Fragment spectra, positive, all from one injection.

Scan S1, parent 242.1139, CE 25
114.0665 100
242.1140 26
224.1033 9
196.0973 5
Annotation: Peaks explained: 224.1033 C10H14N3O3+, 114.0665 C4H8N3O+. Ion C10H16N3O4+, likely [M+H]+ of C10H15N3O4; structure open.

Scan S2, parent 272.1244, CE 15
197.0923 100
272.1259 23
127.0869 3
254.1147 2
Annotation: Ion C11H18N3O5+, likely [M+H]+ of C11H17N3O5; structure open. Likely class: Carboxylic acids and derivatives.

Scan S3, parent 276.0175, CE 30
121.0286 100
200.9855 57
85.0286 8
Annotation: Composition C9H10NO7S+; not identified further.

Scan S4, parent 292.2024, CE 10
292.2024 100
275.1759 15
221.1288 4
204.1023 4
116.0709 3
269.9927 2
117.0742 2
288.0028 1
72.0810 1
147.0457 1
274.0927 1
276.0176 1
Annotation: Ion C16H26N3O2+; neutral C16H25N3O2, RDBE 6; structure open.

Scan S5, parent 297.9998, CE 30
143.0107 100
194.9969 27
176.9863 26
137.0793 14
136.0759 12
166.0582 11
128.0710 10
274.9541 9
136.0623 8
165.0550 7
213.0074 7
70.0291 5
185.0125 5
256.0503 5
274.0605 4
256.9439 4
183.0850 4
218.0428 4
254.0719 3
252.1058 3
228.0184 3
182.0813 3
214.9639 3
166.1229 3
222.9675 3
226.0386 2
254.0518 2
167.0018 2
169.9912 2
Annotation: Ion C9H9NNaO7S+, likely [M+Na]+ of C9H9NO7S; structure open. Likely class: Carboxylic acids and derivatives. Another ion of the same compound would help confirm this.

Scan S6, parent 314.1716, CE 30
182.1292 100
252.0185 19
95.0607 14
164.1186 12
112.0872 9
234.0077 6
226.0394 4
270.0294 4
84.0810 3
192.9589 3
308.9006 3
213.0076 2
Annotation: Fragments: 182.1292 C9H16N3O+, 164.1186 C9H14N3+, 95.0607 C5H7N2+. Ion C14H24N3O5+, likely [M+H]+ of C14H23N3O5; structure open.

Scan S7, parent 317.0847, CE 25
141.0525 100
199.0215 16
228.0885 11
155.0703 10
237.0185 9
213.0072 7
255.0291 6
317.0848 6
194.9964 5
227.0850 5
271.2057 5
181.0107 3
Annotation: Assigned ions: 199.0215 C6H8NaO6+, 141.0525 C5H10NaO3+. Ion C11H18NaO9+, likely [M+Na]+ of C11H18O9; structure open.

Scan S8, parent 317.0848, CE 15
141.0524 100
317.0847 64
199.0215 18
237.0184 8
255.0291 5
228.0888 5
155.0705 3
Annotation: Fragments: 199.0215 C6H8NaO6+, 141.0524 C5H10NaO3+. Ion C11H18NaO9+, likely [M+Na]+ of C11H18O9; structure open.

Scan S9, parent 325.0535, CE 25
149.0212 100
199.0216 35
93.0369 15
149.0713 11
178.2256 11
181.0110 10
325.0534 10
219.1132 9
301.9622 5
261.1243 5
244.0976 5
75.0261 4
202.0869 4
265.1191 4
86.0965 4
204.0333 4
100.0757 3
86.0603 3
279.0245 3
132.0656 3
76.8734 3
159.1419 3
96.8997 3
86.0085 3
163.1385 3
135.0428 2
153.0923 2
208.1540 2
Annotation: Assigned ions: 199.0216 C6H8NaO6+, 181.0110 C6H6NaO5+, 149.0212 C6H6NaO3+. Ion C12H14NaO9+, likely [M+Na]+ of C12H14O9; structure open. Likely class: Organooxygen compounds.

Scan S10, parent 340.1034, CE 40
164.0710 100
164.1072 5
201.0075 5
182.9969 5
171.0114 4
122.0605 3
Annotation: Ion C15H18NO8+, likely [M+H]+ of C15H17NO8; structure open. Likely class: Organooxygen compounds.
Chance of each structure for C15H17NO8 [M+H]+: O=C1CCc2cc(OC3OC(C(=O)O)C(O)C(O)C3O)ccc2N1: 0.29; C=CC(=O)Nc1ccc(OC2OC(C(=O)O)C(O)C(O)C2O)cc1: 0.04; 5-Hydroxy-6-methoxyindole glucuronide, COc1cc2[nH]ccc2cc1OC1OC(C(=O)O)C(O)C(O)C1O: 0.04; not listed: 0.63

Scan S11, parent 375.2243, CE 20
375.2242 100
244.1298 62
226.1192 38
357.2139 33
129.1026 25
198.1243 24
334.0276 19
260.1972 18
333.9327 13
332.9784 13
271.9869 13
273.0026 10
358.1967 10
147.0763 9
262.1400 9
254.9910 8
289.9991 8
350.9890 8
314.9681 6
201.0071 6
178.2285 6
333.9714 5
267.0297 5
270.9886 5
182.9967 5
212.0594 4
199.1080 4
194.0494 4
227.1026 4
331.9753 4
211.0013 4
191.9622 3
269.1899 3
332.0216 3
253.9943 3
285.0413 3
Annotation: Composition C16H31N4O6+; not identified further.
Chance of each structure for C16H30N4O6 [M+H]+: Lys-Asp-Ile, CCC(C)C(NC(=O)C(CC(=O)O)NC(=O)C(N)CCCCN)C(=O)O: 0.15; Lys-Asp-Leu, CC(C)CC(NC(=O)C(CC(=O)O)NC(=O)C(N)CCCCN)C(=O)O: 0.10; Asp-Lys-Leu, CC(C)CC(NC(=O)C(CCCCN)NC(=O)C(N)CC(=O)O)C(=O)O: 0.09; Asp-Lys-Ile, CCC(C)C(NC(=O)C(CCCCN)NC(=O)C(N)CC(=O)O)C(=O)O: 0.08; not listed: 0.58

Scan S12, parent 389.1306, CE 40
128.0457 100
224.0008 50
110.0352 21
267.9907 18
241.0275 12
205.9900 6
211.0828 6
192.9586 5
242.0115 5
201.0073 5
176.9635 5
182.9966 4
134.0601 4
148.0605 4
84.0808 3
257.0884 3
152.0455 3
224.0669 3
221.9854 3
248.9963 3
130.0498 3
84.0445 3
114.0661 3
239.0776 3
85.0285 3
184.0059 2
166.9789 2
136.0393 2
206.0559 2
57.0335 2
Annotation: Main product ions: 211.0828 C8H11N4O3+, 134.0601 C8H8NO+, 128.0457 C4H6N3O2+, 110.0352 C4H4N3O+. Ion C14H21N4O9+, likely [M+H]+ of C14H20N4O9; structure open.
Chance of each structure for C14H20N4O9 [M+H]+: Nc1c(C(=O)NC(CCC(=O)O)C(=O)O)ncn1C1OC(CO)C(O)C1O (in silico): 0.11; not listed: 0.89

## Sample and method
Species named by the depositors: Homo sapiens
Dataset: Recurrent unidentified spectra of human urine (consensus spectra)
